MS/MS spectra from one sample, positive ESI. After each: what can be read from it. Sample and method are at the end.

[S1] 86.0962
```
[56.050,15] C3H6N+ (loss of C2H6)
[58.066,29] C3H8N+ (loss of C2H4)
[66.042,8]
[71.073,88]
[86.097,100] C5H12N+ precursor
```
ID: The ion is C5H12N+. Class: Organonitrogen compounds. Estimated probability 1.00. Eluted at 28.9 min. Collision energy 53.

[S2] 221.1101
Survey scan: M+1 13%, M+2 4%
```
[57.897,9]
[71.990,24] C2H2NS+
[88.952,10]
[90.038,39] C3H8NS+
[100.055,11]
[221.111,100] C12H17N2S+ precursor
```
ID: [M+H]+ of C12H16N2S: Xylazine, Cc1cccc(C)c1NC1=NCCCS1. Class: Benzene and substituted derivatives. Estimated probability 0.96. Eluted at 28.9 min. Collision energy 53.
Ranked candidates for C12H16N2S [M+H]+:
Xylazine, Cc1cccc(C)c1NC1=NCCCS1, p=0.96
other, p=0.04

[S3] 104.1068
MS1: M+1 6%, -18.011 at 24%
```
[58.066,25] C3H8N+ dimethyliminium
[59.073,2]
[60.081,41] C3H10N+ protonated trimethylamine
[104.107,100] C5H14NO+ precursor
```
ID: [M]+ of C5H14NO: Choline, C[N+](C)(C)CCO. Class: Organonitrogen compounds. Estimated probability 0.92. Eluted at 29.0 min. Collision energy 53.
Ranked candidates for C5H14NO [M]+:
Choline, C[N+](C)(C)CCO, p=0.92
other, p=0.08

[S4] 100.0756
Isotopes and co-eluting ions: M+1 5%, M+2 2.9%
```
[58.029,5] C2H4NO+ (loss of C3H6)
[59.033,5]
[60.045,100] C2H6NO+ (loss of C3H4)
```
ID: The ion is C5H10NO+. Estimated probability 1.00. Eluted at 29.0 min. Collision energy 53.

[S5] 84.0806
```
[56.050,100] C3H6N+ (loss of C2H4)
[74.097,63]
[84.081,53] C5H10N+ precursor
```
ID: The ion is C5H10N+. Estimated probability 1.00. Eluted at 29.1 min. Collision energy 53.
Ranked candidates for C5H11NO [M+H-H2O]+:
N-Butylformamide, CCCCNC=O, p=0.17
Diethylformamide, CCN(C=O)CC, p=0.03
other, p=0.80

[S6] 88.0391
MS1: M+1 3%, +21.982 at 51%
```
[58.066,6]
[70.065,9]
[71.013,100] C3H3O2+ (loss of NH3)
[88.039,19] C3H6NO2+ precursor
```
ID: The ion is C3H6NO2+. Estimated probability 1.00. Eluted at 29.1 min. Collision energy 53.

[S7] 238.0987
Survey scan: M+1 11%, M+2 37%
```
[67.055,5] C5H7+
[72.937,7]
[89.039,11] C7H5+
[115.054,12] C9H7+
[116.062,10] C9H8+•
[125.016,100] C7H6Cl+
[128.063,9]
[149.016,5] C9H6Cl+ (loss of C4H11NO)
[163.031,7] C10H8Cl+ (loss of C3H9NO)
[179.062,4]
[216.202,4]
[220.090,8]
[238.099,14] C13H17ClNO+ precursor
```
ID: Tentative: Ketamine (C13H16ClNO, [M+H]+), CNC1(c2ccccc2Cl)CCCCC1=O, or a close isomer. Compound class: Benzenoids > Benzene and substituted derivatives. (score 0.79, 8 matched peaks). Eluted at 29.2 min. Collision energy 53.

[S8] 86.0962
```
[56.050,30] C3H6N+ (loss of C2H6)
[58.066,36] C3H8N+ (loss of C2H4)
[59.005,9]
[71.073,97]
[86.097,100] C5H12N+ precursor
```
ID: The ion is C5H12N+. Class: Organonitrogen compounds. Estimated probability 1.00. Eluted at 29.3 min. Collision energy 53.

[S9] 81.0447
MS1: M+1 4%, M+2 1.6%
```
[53.998,13]
[54.034,100] C3H4N+ (loss of HCN)
[75.109,4]
[81.045,41] C4H5N2+ precursor
```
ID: The ion is C4H5N2+. Estimated probability 0.99. Eluted at 29.3 min. Collision energy 53.
Ranked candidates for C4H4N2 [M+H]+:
Pyrimidine, c1cncnc1, p=0.07
Pyrazine, c1cnccn1, p=0.07
other, p=0.86

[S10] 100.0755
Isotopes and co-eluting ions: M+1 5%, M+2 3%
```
[58.029,9] C2H4NO+ (loss of C3H6)
[60.045,100] C2H6NO+ (loss of C3H4)
```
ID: The ion is C5H10NO+. Estimated probability 1.00. Eluted at 29.3 min. Collision energy 53.

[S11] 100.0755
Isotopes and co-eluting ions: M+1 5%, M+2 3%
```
[58.029,6] C2H4NO+ (loss of C3H6)
[60.045,100] C2H6NO+ (loss of C3H4)
```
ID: The ion is C5H10NO+. Estimated probability 1.00. Eluted at 29.4 min. Collision energy 53.

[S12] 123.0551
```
[53.039,38] C4H5+ (loss of C2H2N2O)
[67.051,28]
[78.034,27] C5H4N+ (loss of CH3NO)
[80.050,70] C5H6N+ (loss of HNCO)
[95.068,52]
[96.045,51] C5H6NO+ (loss of HCN)
[96.075,50]
[123.056,100] C6H7N2O+ precursor
```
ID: [M+H]+ of C6H6N2O: Nicotinamide, NC(=O)c1cccnc1. Class: Pyridines and derivatives. Estimated probability 0.92. Eluted at 29.5 min. Collision energy 53.
Ranked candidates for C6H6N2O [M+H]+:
Nicotinamide, NC(=O)c1cccnc1, p=0.92
other, p=0.08

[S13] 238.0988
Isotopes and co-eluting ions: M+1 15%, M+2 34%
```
[72.938,5]
[89.039,12] C7H5+
[115.054,7] C9H7+
[116.063,7]
[125.016,100] C7H6Cl+
[128.062,11] C10H8+•
[129.070,10] C10H9+
[152.026,4] C8H7ClN+ (loss of C5H10O)
[179.063,5]
[207.058,6]
[220.089,5]
[238.100,11] C13H17ClNO+ precursor
```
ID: C13H16ClNO, [M+H]+: Ketamine or an isomer (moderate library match). CNC1(c2ccccc2Cl)CCCCC1=O. Compound class: Benzene and substituted derivatives. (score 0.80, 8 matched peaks). Eluted at 29.5 min. Collision energy 53.

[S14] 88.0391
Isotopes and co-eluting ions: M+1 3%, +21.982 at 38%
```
[58.066,5]
[70.065,12]
[71.013,100] C3H3O2+ (loss of NH3)
[88.040,22] C3H6NO2+ precursor
```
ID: The ion is C3H6NO2+. Estimated probability 1.00. Eluted at 29.5 min. Collision energy 53.

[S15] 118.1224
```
[55.055,36] C4H7+ (loss of C2H9NO)
[58.066,79] C3H8N+ (loss of C3H8O)
[59.050,14] C3H7O+ (loss of C3H9N)
[59.073,30]
[61.031,8]
[72.081,100] C4H10N+ (loss of C2H6O)
[73.067,10]
```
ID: The ion is C6H16NO+. Estimated probability 1.00. Eluted at 29.5 min. Collision energy 53.

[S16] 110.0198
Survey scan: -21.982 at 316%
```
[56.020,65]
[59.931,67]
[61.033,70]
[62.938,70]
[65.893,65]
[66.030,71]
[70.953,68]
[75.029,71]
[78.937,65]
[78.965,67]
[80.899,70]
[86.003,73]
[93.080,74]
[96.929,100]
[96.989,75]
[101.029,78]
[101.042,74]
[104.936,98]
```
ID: Unknown. Eluted at 29.6 min. Collision energy 53.

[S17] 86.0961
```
[56.050,28] C3H6N+ (loss of C2H6)
[58.066,23] C3H8N+ (loss of C2H4)
[71.073,100]
[86.097,75] C5H12N+ precursor
```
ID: The ion is C5H12N+. Class: Organonitrogen compounds. Estimated probability 1.00. Eluted at 29.7 min. Collision energy 53.

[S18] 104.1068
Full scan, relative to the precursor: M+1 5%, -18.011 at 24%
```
[58.066,16] C3H8N+ (loss of C2H6O)
[60.081,29] C3H10N+ (loss of C2H4O)
[78.926,2]
[94.019,2]
[104.107,100] C5H14NO+ precursor
```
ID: The ion is C5H14NO+. Class: Organonitrogen compounds. Estimated probability 1.00. Eluted at 29.7 min. Collision energy 53.

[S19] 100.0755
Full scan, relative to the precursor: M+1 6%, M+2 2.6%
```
[58.029,12] C2H4NO+ (loss of C3H6)
[58.065,5] C3H8N+ (loss of C2H2O)
[60.045,100] C2H6NO+ (loss of C3H4)
[60.089,6]
```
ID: The ion is C5H10NO+. Estimated probability 0.99. Eluted at 29.8 min. Collision energy 53.

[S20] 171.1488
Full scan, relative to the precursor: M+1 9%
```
[55.055,45] C4H7+
[72.045,100] C3H6NO+ (loss of C6H13N)
[78.076,30]
[160.153,33]
```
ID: The ion is C9H19N2O+. Estimated probability 0.97. Eluted at 29.9 min. Collision energy 53.
Ranked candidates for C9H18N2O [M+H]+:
3-Cyclohexyl-1,1-dimethylurea, CN(C)C(=O)NC1CCCCC1, p=0.18
N-ethyl-4,4,6-trimethyl-1,3-oxazinan-2-imine, CCN=C1NC(C)(C)CC(C)O1, p=0.03
other, p=0.79

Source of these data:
Organism: Rattus norvegicus
Mass spectrometer: Thermo Q Exactive Orbitrap
This injection: dose: 15 mg/kg/day; treatment: fluoxetine; time: 3 weeks treatment; health: control (group housed); material: serum; group: Control
Dataset: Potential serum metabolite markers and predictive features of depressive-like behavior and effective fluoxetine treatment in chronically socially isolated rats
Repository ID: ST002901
